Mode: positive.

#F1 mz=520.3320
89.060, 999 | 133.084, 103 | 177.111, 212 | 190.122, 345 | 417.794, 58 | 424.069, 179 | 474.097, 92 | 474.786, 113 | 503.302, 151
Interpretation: Composition C22H50NO12+; not identified further. Confidence 0.94. Observed at 1.5 min.
Peak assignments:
89.060 C4H9O2+
190.122 C12H16NO+

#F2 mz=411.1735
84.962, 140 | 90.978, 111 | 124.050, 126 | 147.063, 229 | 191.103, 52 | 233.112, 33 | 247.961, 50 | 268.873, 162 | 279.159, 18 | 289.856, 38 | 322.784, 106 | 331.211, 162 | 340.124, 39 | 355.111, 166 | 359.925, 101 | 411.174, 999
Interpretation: Unassigned. Observed at 1.8 min.

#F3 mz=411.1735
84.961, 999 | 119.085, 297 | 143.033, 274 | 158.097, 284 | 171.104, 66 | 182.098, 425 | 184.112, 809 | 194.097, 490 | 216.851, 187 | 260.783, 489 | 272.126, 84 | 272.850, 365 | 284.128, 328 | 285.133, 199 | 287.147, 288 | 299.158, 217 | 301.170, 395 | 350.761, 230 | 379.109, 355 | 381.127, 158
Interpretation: Not annotated. Observed at 1.8 min.

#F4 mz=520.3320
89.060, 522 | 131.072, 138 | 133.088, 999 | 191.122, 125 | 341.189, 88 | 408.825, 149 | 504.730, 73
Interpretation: Composition C22H50NO12+; not identified further. Confidence 0.98. Observed at 2.4 min.
Peak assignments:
89.060 C4H9O2+

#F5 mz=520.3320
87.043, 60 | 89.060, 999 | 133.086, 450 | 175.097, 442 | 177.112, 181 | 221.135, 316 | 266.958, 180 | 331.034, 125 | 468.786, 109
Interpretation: C22H46O12, [M+NH4]+: undecaethylene glycol or an isomer (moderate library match). OCCOCCOCCOCCOCCOCCOCCOCCOCCOCCOCCO. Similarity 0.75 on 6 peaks. Observed at 3.1 min.
Peak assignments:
87.043 C4H7O2+
89.060 C4H9O2+
133.086 C6H13O3+
175.097 C8H15O4+
177.112 C8H17O4+

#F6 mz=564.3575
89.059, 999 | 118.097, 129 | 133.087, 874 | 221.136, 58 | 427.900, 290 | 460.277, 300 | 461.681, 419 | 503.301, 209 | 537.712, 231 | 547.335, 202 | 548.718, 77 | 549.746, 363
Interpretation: Composition C24H54NO13+; not identified further. Confidence 0.98. Observed at 3.1 min.
Peak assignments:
89.059 C4H9O2+
133.087 C6H13O3+
460.277 C19H42NO11+
547.335 C24H51O13+ (NH3 lost)

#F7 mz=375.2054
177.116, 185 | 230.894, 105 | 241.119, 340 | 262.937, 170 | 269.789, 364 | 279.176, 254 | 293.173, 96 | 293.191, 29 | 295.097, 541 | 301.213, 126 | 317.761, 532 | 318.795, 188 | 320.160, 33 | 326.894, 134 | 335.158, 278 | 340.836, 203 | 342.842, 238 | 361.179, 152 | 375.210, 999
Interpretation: Unassigned. Observed at 3.4 min.

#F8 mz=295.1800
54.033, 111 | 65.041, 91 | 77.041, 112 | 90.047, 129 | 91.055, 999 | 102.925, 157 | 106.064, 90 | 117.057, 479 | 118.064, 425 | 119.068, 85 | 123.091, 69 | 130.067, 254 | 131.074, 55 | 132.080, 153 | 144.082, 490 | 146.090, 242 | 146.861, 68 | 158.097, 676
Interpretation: Composition C19H23N2O+; not identified further. Confidence 0.99. Observed at 3.8 min.
Peak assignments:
54.033 C3H4N+
90.047 C7H6+•
91.055 C7H7+
117.057 C8H7N+•
132.080 C9H10N+
144.082 C10H10N+
158.097 C11H12N+

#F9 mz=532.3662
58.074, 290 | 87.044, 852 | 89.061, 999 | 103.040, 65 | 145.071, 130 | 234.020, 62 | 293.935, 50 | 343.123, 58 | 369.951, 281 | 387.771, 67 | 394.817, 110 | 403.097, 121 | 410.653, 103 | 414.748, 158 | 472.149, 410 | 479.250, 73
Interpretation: No annotation. Observed at 3.8 min.

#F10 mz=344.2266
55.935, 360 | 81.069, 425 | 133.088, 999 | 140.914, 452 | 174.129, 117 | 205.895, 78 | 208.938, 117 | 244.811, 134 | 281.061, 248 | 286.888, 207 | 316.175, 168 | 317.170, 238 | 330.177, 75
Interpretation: No annotation. Observed at 3.9 min.

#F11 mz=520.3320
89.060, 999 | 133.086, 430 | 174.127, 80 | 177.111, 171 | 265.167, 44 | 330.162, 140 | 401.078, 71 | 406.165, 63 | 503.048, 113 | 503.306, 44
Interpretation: undecaethylene glycol, OCCOCCOCCOCCOCCOCCOCCOCCOCCOCCOCCO; C22H46O12, [M+NH4]+. No standard was run. Confidence 0.92. Observed at 4.3 min.
Peak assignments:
89.060 C4H9O2+ (*CCOCCO)
133.086 C6H13O3+ (*CCOCCOCCO)
503.306 C22H47O12+ (NH3 lost)
Structure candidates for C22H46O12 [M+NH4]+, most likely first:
undecaethylene glycol, OCCOCCOCCOCCOCCOCCOCCOCCOCCOCCOCCO (0.92)
none of these (0.08)

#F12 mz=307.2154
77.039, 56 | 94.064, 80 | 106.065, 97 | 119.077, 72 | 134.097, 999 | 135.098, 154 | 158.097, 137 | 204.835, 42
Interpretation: Ion C21H27N2+, likely [M+H]+ of C21H26N2; structure open. Confidence 0.92. Observed at 4.5 min.
Peak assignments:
77.039 C6H5+
106.065 C7H8N+
134.097 C9H12N+
158.097 C11H12N+

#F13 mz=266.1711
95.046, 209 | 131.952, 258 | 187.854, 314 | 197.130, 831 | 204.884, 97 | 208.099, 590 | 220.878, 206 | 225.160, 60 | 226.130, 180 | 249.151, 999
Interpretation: No annotation. Observed at 5.0 min.

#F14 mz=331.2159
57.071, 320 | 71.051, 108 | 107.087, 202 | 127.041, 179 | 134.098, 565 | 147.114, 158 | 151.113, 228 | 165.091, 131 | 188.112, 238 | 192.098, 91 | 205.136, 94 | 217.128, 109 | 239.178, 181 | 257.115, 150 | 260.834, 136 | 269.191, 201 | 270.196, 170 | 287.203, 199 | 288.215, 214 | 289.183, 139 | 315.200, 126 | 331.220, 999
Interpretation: No annotation. Observed at 5.1 min.

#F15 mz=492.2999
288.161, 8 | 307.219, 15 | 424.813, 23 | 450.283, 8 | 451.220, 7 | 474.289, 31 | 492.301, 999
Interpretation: No confident match or formula. Observed at 5.2 min.

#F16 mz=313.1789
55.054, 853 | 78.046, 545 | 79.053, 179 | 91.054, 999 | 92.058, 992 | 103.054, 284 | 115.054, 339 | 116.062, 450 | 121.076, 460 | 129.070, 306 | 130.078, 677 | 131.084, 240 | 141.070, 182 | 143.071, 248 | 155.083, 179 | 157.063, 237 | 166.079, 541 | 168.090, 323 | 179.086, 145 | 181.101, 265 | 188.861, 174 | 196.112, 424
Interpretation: Composition C20H25O3+; not identified further. Confidence 0.96. Observed at 5.3 min.
Peak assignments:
55.054 C4H7+
78.046 C6H6+•
79.053 C6H7+
91.054 C7H7+
103.054 C8H7+
115.054 C9H7+
116.062 C9H8+•
129.070 C10H9+
130.078 C10H10+•
141.070 C11H9+
143.071 C7H11O3+
179.086 C14H11+
181.101 C14H13+

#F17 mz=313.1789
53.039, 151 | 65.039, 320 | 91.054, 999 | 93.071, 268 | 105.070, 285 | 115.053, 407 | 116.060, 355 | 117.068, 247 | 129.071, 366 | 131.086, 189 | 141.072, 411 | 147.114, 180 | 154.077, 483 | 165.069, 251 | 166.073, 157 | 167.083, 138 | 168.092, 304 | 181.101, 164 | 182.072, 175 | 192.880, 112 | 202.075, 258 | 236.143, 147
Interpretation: Composition C20H25O3+; not identified further. Confidence 1.00. Observed at 5.5 min.
Peak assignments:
53.039 C4H5+
65.039 C5H5+
91.054 C7H7+
93.071 C7H9+
105.070 C8H9+
115.053 C9H7+
129.071 C10H9+
131.086 C10H11+
154.077 C12H10+•
181.101 C14H13+
Structure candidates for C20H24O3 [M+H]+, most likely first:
trenbolone acetate, CC(=O)OC1CCC2C3CCC4=CC(=O)CCC4=C3C=CC12C (0.24)
none of these (0.76)

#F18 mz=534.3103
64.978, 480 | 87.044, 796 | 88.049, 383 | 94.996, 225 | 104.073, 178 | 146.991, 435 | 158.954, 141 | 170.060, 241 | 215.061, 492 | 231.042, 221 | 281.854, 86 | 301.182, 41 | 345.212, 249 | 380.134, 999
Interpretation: Unknown. Observed at 5.5 min.

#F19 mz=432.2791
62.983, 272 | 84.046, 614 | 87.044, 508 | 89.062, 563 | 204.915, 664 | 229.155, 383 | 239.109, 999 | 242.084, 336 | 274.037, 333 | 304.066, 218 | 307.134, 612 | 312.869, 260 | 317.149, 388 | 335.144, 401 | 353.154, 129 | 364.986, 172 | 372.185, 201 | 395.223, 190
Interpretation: Unknown. Observed at 5.5 min.

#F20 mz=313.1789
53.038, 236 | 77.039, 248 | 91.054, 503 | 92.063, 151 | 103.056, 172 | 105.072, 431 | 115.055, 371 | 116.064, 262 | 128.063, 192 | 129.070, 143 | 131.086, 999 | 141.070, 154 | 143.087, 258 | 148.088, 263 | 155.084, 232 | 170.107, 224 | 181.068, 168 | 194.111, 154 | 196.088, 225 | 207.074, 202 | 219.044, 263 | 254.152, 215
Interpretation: Composition C20H25O3+; not identified further. Confidence 1.00. Observed at 5.6 min.
Peak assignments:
53.038 C4H5+
77.039 C6H5+
91.054 C7H7+
92.063 C7H8+•
115.055 C9H7+
128.063 C10H8+•
129.070 C10H9+
131.086 C10H11+
141.070 C11H9+
148.088 C10H12O+•
196.088 C14H12O+•
Structure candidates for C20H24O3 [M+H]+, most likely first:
trenbolone acetate, CC(=O)OC1CCC2C3CCC4=CC(=O)CCC4=C3C=CC12C (0.12)
Rubifolide, C=C(C)C1CCC2=CC(CC(C)=Cc3cc(C)c(o3)C1)OC2=O (0.03)
none of these (0.85)

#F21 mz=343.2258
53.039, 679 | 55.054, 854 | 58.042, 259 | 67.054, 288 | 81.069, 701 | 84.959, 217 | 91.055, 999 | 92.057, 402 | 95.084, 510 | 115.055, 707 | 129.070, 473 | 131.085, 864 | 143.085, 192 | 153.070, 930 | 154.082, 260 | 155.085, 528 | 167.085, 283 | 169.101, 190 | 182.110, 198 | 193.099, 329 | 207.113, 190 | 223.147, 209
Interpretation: Composition C22H31O3+; not identified further. Confidence 1.00. Observed at 5.6 min.
Peak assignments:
53.039 C4H5+
55.054 C4H7+
67.054 C5H7+
81.069 C6H9+
91.055 C7H7+
115.055 C9H7+
129.070 C10H9+
131.085 C10H11+
143.085 C11H11+
153.070 C12H9+
155.085 C12H11+
167.085 C13H11+
169.101 C13H13+

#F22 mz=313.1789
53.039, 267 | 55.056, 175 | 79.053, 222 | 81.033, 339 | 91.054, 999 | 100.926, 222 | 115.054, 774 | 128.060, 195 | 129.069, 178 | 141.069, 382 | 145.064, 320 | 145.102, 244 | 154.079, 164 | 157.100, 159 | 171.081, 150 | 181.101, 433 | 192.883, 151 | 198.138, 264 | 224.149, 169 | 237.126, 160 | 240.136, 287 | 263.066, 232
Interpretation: Composition C20H25O3+; not identified further. Confidence 1.00. Observed at 5.6 min.
Peak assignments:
53.039 C4H5+
81.033 C5H5O+
91.054 C7H7+
115.054 C9H7+
129.069 C10H9+
145.064 C10H9O+
145.102 C11H13+
154.079 C12H10+•
171.081 C12H11O+
181.101 C14H13+
Structure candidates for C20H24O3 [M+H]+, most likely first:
trenbolone acetate, CC(=O)OC1CCC2C3CCC4=CC(=O)CCC4=C3C=CC12C (0.12)
none of these (0.88)

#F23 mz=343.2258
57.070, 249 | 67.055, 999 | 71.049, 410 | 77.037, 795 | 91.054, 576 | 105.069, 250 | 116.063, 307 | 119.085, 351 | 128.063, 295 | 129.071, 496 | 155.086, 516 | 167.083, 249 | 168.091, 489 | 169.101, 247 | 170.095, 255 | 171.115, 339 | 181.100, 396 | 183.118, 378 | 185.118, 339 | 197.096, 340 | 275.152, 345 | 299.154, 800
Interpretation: Composition C22H31O3+; not identified further. Confidence 0.99. Observed at 5.6 min.
Peak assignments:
57.070 C4H9+
67.055 C5H7+
71.049 C4H7O+
91.054 C7H7+
105.069 C8H9+
116.063 C9H8+•
119.085 C9H11+
128.063 C10H8+•
129.071 C10H9+
155.086 C12H11+
169.101 C13H13+
183.118 C14H15+
185.118 C10H17O3+
197.096 C14H13O+
Structure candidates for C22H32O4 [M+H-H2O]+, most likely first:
Iloprost, CC#CCC(C)C(O)C=CC1C(O)CC2CC(=CCCCC(=O)O)CC21 (0.24)
none of these (0.76)

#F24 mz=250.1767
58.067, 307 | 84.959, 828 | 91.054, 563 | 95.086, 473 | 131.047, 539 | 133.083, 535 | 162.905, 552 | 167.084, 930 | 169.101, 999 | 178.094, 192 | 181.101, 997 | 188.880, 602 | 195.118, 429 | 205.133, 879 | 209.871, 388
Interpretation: Unknown. Observed at 5.9 min.

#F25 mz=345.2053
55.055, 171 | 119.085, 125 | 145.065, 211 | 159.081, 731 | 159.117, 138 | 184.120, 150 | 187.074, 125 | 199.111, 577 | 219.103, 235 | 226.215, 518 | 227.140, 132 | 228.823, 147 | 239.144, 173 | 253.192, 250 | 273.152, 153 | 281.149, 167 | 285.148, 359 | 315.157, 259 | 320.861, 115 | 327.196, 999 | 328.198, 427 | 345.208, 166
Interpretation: Composition C21H29O4+; not identified further. Confidence 1.00. Observed at 6.1 min.
Peak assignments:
55.055 C4H7+
119.085 C9H11+
145.065 C10H9O+
159.081 C11H11O+
159.117 C12H15+
199.111 C14H15O+
219.103 C13H15O3+
239.144 C17H19O+
285.148 C18H21O3+ (C3H8O lost)
327.196 C21H27O3+ (H2O lost)
345.208 C21H29O4+ precursor
Structure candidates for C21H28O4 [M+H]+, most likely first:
Anecortave, CC12CCC(=O)C=C1CCC1C2=CCC2(C)C1CCC2(O)C(=O)CO (0.23)
21-Deoxycortisone, CC(=O)C1(O)CCC2C3CCC4=CC(=O)CCC4(C)C3C(=O)CC21C (0.13)
21-hydroxypregn-4-ene-3,11,20-trione, CC12CCC(=O)C=C1CCC1C2C(=O)CC2(C)C(C(=O)CO)CCC12 (0.10)
none of these (0.54)

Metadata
Organism or sample type: Tolypocladium inflatum
MS platform: 6545 Q-TOF LC/MS
Preparation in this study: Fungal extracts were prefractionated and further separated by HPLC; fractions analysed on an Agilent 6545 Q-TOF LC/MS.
Study design: Prefractions and HPLC fractions from four Tolypocladium fungal species were analysed by LC-MS and molecular networking to find peptaibols and related peptides such as tolypocladamide. The runs include methanol blanks and successive fractionation steps of T. inflatum.
Project: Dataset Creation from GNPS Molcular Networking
